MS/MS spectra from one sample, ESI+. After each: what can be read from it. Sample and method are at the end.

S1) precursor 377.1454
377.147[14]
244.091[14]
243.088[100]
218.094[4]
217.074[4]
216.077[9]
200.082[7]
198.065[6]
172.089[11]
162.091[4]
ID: Riboflavin, Cc1cc2nc3c(=O)[nH]c(=O)nc-3n(CC(O)C(O)C(O)CO)c2cc1C; C17H20N4O6, [M+H]+. No standard was run. Likely class: Pteridines and derivatives. Estimated probability 0.91. Retention 2.8 min.
Peaks:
  377.147 = precursor
  243.088 = C12H11N4O2+
  216.077 = C11H10N3O2+
  200.082 = C11H10N3O+
  172.089 = C12H12O+•
  162.091 = C10H12NO+
Structure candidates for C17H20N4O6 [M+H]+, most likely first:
  Riboflavin, Cc1cc2nc3c(=O)[nH]c(=O)nc-3n(CC(O)C(O)C(O)CO)c2cc1C, p=0.91
  none of these, p=0.09

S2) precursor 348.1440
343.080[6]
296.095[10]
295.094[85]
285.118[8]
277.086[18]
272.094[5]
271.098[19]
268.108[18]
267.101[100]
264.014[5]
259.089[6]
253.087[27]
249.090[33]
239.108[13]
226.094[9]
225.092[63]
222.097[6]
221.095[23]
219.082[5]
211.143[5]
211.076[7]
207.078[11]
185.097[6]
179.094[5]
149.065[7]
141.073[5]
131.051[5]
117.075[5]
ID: C18H22NO6+; most likely C18H18O6 as [M+NH4]+. No structure assigned. Estimated probability 0.95. Retention 3.7 min.
Peaks:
  277.086 = C18H13O3+ (loss of H9NO3)
  271.098 = C16H15O4+ (loss of C2H7NO2)
  267.101 = C17H15O3+ (loss of CH7NO3)
  253.087 = C16H13O3+ (loss of C2H9NO3)
  239.108 = C16H15O2+
  225.092 = C15H13O2+
  211.076 = C14H11O2+

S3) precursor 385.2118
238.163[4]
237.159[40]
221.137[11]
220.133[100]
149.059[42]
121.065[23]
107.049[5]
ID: The ion is C22H29N2O4+. Estimated probability 0.99. Retention 3.8 min.
Peaks:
  237.159 = C13H21N2O2+
  220.133 = C13H18NO2+
  149.059 = C9H9O2+
  121.065 = C8H9O+
  107.049 = C7H7O+

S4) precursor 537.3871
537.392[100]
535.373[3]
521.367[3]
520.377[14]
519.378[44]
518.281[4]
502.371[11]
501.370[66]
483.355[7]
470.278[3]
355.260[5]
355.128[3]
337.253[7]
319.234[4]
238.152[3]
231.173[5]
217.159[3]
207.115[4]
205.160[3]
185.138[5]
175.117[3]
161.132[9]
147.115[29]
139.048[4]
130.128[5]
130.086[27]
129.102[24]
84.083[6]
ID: C30H53N2O6+; most likely C30H52N2O6 as [M+H]+. No structure assigned. Likely class: Steroids and steroid derivatives. Estimated probability 0.94. Retention 4.0 min.
Peaks:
  537.392 = precursor
  519.378 = C30H51N2O5+ (loss of H2O)
  501.370 = C30H49N2O4+ (loss of 2 H2O)
  483.355 = C27H49NO6+•
  355.260 = C19H35N2O4+
  217.159 = C15H21O+
  205.160 = C14H21O+
  161.132 = C12H17+
  130.086 = C6H12NO2+
  129.102 = C6H13N2O+

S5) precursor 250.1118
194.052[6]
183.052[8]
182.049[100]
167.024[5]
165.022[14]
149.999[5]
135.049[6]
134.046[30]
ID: C11H16N5S+; most likely C11H15N5S as [M+H]+. No structure assigned. Likely class: Imidazopyrimidines. Estimated probability 0.96. Retention 4.4 min.
Peaks:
  182.049 = C6H8N5S+ (loss of C5H8)
  165.022 = C6H5N4S+ (loss of C5H11N)
  134.046 = C5H4N5+
Structure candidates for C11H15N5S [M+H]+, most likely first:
  N-(3-methylbut-2-enyl)-2-methylsulfanyl-7H-purin-6-amine, CSc1nc(NCC=C(C)C)c2[nH]cnc2n1, p=0.34
  none of these, p=0.66

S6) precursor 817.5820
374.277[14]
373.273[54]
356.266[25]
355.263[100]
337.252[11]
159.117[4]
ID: The ion is C48H81O10+. Likely class: Steroids and steroid derivatives. Estimated probability 1.00. Retention 4.8 min.
Peaks:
  373.273 = C24H37O3+
  355.263 = C24H35O2+
  337.252 = C24H33O+
  159.117 = C12H15+
Structure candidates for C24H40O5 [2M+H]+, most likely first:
  cholic acid, CC(CCC(=O)O)C1CCC2C3C(O)CC4CC(O)CCC4(C)C3CC(O)C12C, p=0.30
  none of these, p=0.70

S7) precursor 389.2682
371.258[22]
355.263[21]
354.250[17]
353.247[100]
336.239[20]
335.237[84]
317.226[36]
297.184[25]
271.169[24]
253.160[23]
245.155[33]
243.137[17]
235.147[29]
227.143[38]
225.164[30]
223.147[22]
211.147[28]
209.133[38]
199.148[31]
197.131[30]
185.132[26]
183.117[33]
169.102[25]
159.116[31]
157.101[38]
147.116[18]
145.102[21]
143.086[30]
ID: The ion is C24H37O4+. Likely class: Steroids and steroid derivatives. Estimated probability 1.00. Retention 4.9 min.
Peaks:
  371.258 = C24H35O3+ (loss of H2O)
  353.247 = C24H33O2+ (loss of 2 H2O)
  335.237 = C24H31O+ (loss of 3 H2O)
  317.226 = C24H29+ (loss of H8O4)
  271.169 = C18H23O2+
  245.155 = C16H21O2+
  227.143 = C16H19O+
  225.164 = C17H21+
  209.133 = C16H17+
  199.148 = C15H19+
  185.132 = C14H17+
  183.117 = C14H15+
  169.102 = C13H13+
  159.116 = C12H15+
  157.101 = C12H13+
  147.116 = C11H15+
  145.102 = C11H13+
  143.086 = C11H11+

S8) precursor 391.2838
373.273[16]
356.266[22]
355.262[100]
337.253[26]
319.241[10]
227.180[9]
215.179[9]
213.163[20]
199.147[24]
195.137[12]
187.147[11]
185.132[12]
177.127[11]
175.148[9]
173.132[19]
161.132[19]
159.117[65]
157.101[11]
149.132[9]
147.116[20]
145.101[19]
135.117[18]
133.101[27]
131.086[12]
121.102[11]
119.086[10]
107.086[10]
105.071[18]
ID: The ion is C24H39O4+. Likely class: Steroids and steroid derivatives. Estimated probability 1.00. Retention 5.0 min.
Peaks:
  373.273 = C24H37O3+ (loss of H2O)
  355.262 = C24H35O2+ (loss of 2 H2O)
  337.253 = C24H33O+ (loss of 3 H2O)
  227.180 = C17H23+
  215.179 = C16H23+
  213.163 = C16H21+
  199.147 = C15H19+
  195.137 = C12H19O2+
  185.132 = C14H17+
  177.127 = C12H17O+
  175.148 = C13H19+
  173.132 = C13H17+
  161.132 = C12H17+
  159.117 = C12H15+
  157.101 = C12H13+
  149.132 = C11H17+
  147.116 = C11H15+
  145.101 = C11H13+
  135.117 = C10H15+
  133.101 = C10H13+
  131.086 = C10H11+
  121.102 = C9H13+
  119.086 = C9H11+
  107.086 = C8H11+
  105.071 = C8H9+

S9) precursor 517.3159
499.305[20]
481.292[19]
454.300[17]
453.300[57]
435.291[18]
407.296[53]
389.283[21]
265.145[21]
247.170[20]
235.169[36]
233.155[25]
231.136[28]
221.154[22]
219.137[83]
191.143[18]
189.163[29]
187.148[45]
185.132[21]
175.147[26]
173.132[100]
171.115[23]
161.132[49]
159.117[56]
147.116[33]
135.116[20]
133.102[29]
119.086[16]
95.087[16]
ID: C30H45O7+; most likely C30H44O7 as [M+H]+. No structure assigned. Estimated probability 0.95. Retention 5.1 min.
Peaks:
  499.305 = C30H43O6+ (loss of H2O)
  453.300 = C29H41O4+ (loss of CH2O2 + H2O)
  435.291 = C29H39O3+ (loss of CH6O4)
  407.296 = C28H39O2+
  247.170 = C16H23O2+
  235.169 = C15H23O2+
  221.154 = C14H21O2+
  191.143 = C13H19O+
  187.148 = C14H19+
  185.132 = C14H17+
  173.132 = C13H17+
  161.132 = C12H17+
  159.117 = C12H15+
  147.116 = C11H15+
  135.116 = C10H15+
  133.102 = C10H13+
  119.086 = C9H11+

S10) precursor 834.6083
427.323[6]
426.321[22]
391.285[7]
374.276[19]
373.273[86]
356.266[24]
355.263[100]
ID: The ion is C48H84NO10+. Estimated probability 0.97. Retention 5.2 min.
Peaks:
  426.321 = C24H44NO5+
  391.285 = C24H39O4+
  373.273 = C24H37O3+
  355.263 = C24H35O2+

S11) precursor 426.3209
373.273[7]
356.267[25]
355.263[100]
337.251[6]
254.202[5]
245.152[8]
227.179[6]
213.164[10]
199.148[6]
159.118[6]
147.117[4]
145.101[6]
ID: [M+NH4]+ of C24H40O5: cholic acid, CC(CCC(=O)O)C1CCC2C3C(O)CC4CC(O)CCC4(C)C3CC(O)C12C, or an isomer much like it. Likely class: Steroids and steroid derivatives. Estimated probability 0.98. Retention 5.2 min.
Peaks:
  355.263 = C24H35O2+ (loss of H9NO3)
  227.179 = C17H23+
  213.164 = C16H21+
  199.148 = C15H19+
  159.118 = C12H15+
  147.117 = C11H15+
  145.101 = C11H13+
Structure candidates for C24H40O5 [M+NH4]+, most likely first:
  cholic acid, CC(CCC(=O)O)C1CCC2C3C(O)CC4CC(O)CCC4(C)C3CC(O)C12C, p=0.45
  Muricholic acid, CC(CCC(=O)O)C1CCC2C3C(O)C(O)C4CC(O)CCC4(C)C3CCC12C, p=0.10
  CC(CCC(=O)O)C1C(O)CC2C3C(O)CC4CCCCC4(C)C3CC(O)C21C, p=0.07
  CC(CCC(=O)O)C1CC(O)C2C3CCC4CC(O)CCC4(C)C3C(O)CC12C, p=0.05
  1,3,12-Trihydroxycholan-24-oic acid, CC(CCC(=O)O)C1CCC2C3CCC4CC(O)CC(O)C4(C)C3CC(O)C12C, p=0.04
  none of these, p=0.29

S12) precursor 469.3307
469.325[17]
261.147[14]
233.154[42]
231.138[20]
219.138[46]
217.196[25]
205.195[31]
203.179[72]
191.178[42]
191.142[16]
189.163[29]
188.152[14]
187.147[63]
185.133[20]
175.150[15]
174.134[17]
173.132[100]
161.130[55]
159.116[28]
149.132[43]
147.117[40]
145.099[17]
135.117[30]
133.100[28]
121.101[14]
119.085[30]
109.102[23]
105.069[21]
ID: The ion is C30H45O4+. Likely class: Prenol lipids. Estimated probability 1.00. Retention 5.7 min.
Peaks:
  233.154 = C15H21O2+
  231.138 = C15H19O2+
  219.138 = C14H19O2+
  217.196 = C16H25+
  205.195 = C15H25+
  203.179 = C15H23+
  187.147 = C14H19+
  185.133 = C14H17+
  173.132 = C13H17+
  159.116 = C12H15+
  149.132 = C11H17+
  147.117 = C11H15+
  135.117 = C10H15+
  121.101 = C9H13+
  119.085 = C9H11+
  109.102 = C8H13+
  105.069 = C8H9+

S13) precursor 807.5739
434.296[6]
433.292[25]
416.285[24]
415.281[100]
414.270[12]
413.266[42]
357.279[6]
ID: The ion is C48H80NaO8+. Likely class: Steroids and steroid derivatives. Estimated probability 1.00. Retention 6.0 min.
Peaks:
  433.292 = C24H42NaO5+
  415.281 = C24H40NaO4+
  413.266 = C24H38NaO4+
  357.279 = C24H37O2+

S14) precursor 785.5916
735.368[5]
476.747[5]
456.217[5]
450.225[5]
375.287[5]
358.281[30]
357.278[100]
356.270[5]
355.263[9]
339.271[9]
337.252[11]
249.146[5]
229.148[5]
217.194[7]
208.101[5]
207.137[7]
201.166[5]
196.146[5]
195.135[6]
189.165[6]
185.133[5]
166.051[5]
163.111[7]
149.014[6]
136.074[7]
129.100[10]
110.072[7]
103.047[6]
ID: The ion is C48H81O8+. Estimated probability 0.98. Retention 6.0 min.
Peaks:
  357.278 = C24H37O2+
  355.263 = C24H35O2+
  337.252 = C24H33O+
  207.137 = C13H19O2+
  189.165 = C14H21+
  185.133 = C14H17+
  163.111 = C11H15O+

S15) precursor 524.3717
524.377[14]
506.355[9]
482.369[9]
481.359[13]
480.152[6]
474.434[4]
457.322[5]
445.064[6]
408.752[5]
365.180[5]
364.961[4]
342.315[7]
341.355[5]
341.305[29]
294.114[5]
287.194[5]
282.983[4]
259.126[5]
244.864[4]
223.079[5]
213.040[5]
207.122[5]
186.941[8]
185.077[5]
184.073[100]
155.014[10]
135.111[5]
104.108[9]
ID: Level 3: LPC 18:0 | C26H54NO7P | [M+H]+. The spectrum gives chain length, not branching or attachment site. Retention 7.2 min.
Peaks:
  524.377 = precursor
  342.315 = C24H40N+
  341.305 = C21H41O3+
  184.073 = C5H15NO4P+
  104.108 = C5H14NO+

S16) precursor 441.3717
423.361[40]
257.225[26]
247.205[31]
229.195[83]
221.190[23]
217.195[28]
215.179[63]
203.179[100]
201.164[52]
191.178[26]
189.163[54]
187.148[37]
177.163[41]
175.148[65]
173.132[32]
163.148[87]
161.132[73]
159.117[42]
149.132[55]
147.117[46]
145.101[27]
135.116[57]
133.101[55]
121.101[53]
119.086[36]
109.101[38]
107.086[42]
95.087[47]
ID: Putatively Soyaspongenol C (C30H48O2, [M+H]+): C1(C)(C)C=CC2(C)CCC3(C)C(=CCC4C5(C)CCC(O)C(C)(CO)C5CCC43C)C2C1. Retention 7.3 min.
Peaks:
  247.205 = C17H27O+
  229.195 = C17H25+
  221.190 = C15H25O+
  217.195 = C16H25+
  215.179 = C16H23+
  203.179 = C15H23+
  201.164 = C15H21+
  189.163 = C14H21+
  187.148 = C14H19+
  177.163 = C13H21+
  175.148 = C13H19+
  173.132 = C13H17+
  163.148 = C12H19+
  161.132 = C12H17+
  159.117 = C12H15+
  149.132 = C11H17+
  147.117 = C11H15+
  145.101 = C11H13+
  135.116 = C10H15+
  133.101 = C10H13+
  121.101 = C9H13+
  119.086 = C9H11+
  109.101 = C8H13+
  107.086 = C8H11+

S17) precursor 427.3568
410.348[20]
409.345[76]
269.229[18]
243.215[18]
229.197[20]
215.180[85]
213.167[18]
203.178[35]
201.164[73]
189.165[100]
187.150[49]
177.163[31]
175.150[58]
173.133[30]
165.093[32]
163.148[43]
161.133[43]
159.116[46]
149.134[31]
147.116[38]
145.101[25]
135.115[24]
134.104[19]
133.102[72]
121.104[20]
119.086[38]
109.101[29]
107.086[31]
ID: The ion is C29H47O2+. Estimated probability 1.00. Retention 8.2 min.
Peaks:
  409.345 = C29H45O+ (loss of H2O)
  215.180 = C16H23+
  201.164 = C15H21+
  189.165 = C14H21+
  177.163 = C13H21+
  173.133 = C13H17+
  163.148 = C12H19+
  161.133 = C12H17+
  159.116 = C12H15+
  145.101 = C11H13+
  133.102 = C10H13+
  119.086 = C9H11+
  109.101 = C8H13+
  107.086 = C8H11+

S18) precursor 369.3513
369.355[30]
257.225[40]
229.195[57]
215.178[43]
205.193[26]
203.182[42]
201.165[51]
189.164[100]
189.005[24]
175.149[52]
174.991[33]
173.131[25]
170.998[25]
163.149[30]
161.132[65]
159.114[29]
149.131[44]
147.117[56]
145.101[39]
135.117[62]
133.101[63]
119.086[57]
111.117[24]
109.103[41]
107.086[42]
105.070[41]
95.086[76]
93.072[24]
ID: The ion is C27H45+. Likely class: Steroids and steroid derivatives. Estimated probability 0.99. Retention 8.3 min.
Peaks:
  369.355 = precursor
  229.195 = C17H25+
  189.164 = C14H21+
  175.149 = C13H19+
  163.149 = C12H19+
  161.132 = C12H17+
  147.117 = C11H15+
  145.101 = C11H13+
  135.117 = C10H15+
  133.101 = C10H13+
  119.086 = C9H11+
  111.117 = C8H15+
  107.086 = C8H11+
  105.070 = C8H9+
  95.086 = C7H11+

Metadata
Organism: Mus musculus
Instrument: impact
Health: healthy
Method: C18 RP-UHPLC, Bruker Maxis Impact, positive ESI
Material: caecum tissue
Extract: methanol-water (1:1)
Data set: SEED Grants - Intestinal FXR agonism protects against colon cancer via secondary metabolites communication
Tags: SEED Grants, Mouse, GNPS, Metabolomics
